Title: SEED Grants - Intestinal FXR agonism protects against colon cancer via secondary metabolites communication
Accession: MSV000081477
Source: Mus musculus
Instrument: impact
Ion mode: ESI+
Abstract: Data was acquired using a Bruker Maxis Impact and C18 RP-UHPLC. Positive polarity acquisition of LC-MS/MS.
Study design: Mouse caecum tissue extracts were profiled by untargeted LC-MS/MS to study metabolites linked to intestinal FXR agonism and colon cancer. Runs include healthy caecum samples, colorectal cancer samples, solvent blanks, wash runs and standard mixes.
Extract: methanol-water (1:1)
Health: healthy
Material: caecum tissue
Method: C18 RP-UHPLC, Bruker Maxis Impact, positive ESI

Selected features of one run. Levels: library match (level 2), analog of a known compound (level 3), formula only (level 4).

spec = Spectrum(id="F1", precursorMz=651.2647, chargeState="1+", rtSeconds=204, msms=[(321.1457,100),(303.1331,43,"C9H16FN8O3+"),(261.1223,20),(304.1372,19),(136.0736,12),(436.2231,12,"C26H26N7+"),(622.0289,12),(273.1230,11),(322.1454,10,"C18H17FN5+"),(176.0896,10),(649.3353,9),(649.2600,8),(264.1162,8,"C10H16F2N3O3+"),(213.1189,8,"C11H15F2N2+")])
-> C35H33F2N8O3+ fits the precursor and fragments; [M+H]+ of C35H32F2N8O3. Structure not assigned.

spec = Spectrum(id="F2", precursorMz=387.2724, chargeState="1+", rtSeconds=208, msms=[(205.1308,100,"C10H18N2NaO+ (loss of C10H18N2O)"),(178.1202,27,"C9H17NNaO+"),(206.1347,12),(196.1301,4),(180.1019,3)])
-> Ion formula C20H36N4NaO2+; adduct and structure open. (p = 0.98)

spec = Spectrum(id="F3", precursorMz=546.3536, chargeState="1+", rtSeconds=257, msms=[(156.0769,100,"C6H10N3O2+ (piece *NC(Cc1c[nH]cn1)C(=O)O)"),(546.3535,81,"precursor"),(492.3230,48,"C30H42N3O3+ (loss of 3 H2O)"),(510.3328,41,"C30H44N3O4+ (loss of 2 H2O)"),(110.0701,31),(528.3448,28,"C30H46N3O5+ (loss of H2O)"),(493.3245,17),(337.2488,13),(511.3377,12),(529.3417,10),(157.0789,9),(446.3197,9),(229.1574,6),(512.3506,5)])
-> Level 2: His-CA | C30H47N3O6 | [M+H]+ | C1(O)CCC2(C)C(C1)CC(O)C1C2CC(O)C2(C)C(C(C)CCC(=O)NC(Cc3c[nH]cn3)C(=O)O)CCC12 Regioisomers cannot be ruled out by MS2.

spec = Spectrum(id="F4", precursorMz=537.3891, chargeState="1+", rtSeconds=265, msms=[(483.3576,100,"C30H47N2O3+ (loss of 3 H2O)"),(537.3901,60,"precursor"),(501.3676,38,"C30H49N2O4+ (loss of 2 H2O)"),(484.3594,34),(147.1142,31),(337.2521,27),(519.3771,18,"C30H51N2O5+ (loss of H2O)"),(502.3710,14),(229.1542,14,"C11H21N2O3+ (piece *C(C)CCC(=O)NC(CCCCN)C(=O)O)"),(420.3233,14,"C26H44O4+•"),(130.0856,13,"C6H12NO2+ (piece *C(CCCCN)C(=O)O)"),(338.2583,10),(84.0820,10),(319.2429,9)])
-> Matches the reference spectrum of Lys-CA. Formula C30H52N2O6, ion [M+H]+, structure CC(CCC(=O)NC(CCCCN)C(=O)O)C1CCC2C3C(O)CC4CC(O)CCC4(C)C3CC(O)C12C.

spec = Spectrum(id="F5", precursorMz=415.2114, chargeState="1+", rtSeconds=345, msms=[(119.0858,100,"C9H11+"),(107.0860,20,"C8H11+"),(259.1188,12),(120.0877,12),(135.0819,8),(105.0715,7),(84.0826,6),(143.0851,6,"C11H11+"),(201.1588,6),(413.3576,5),(103.9488,5),(201.0418,4),(237.1552,4),(283.0078,4)])
-> Ion formula C24H31O6+; adduct and structure open. (p = 0.98)
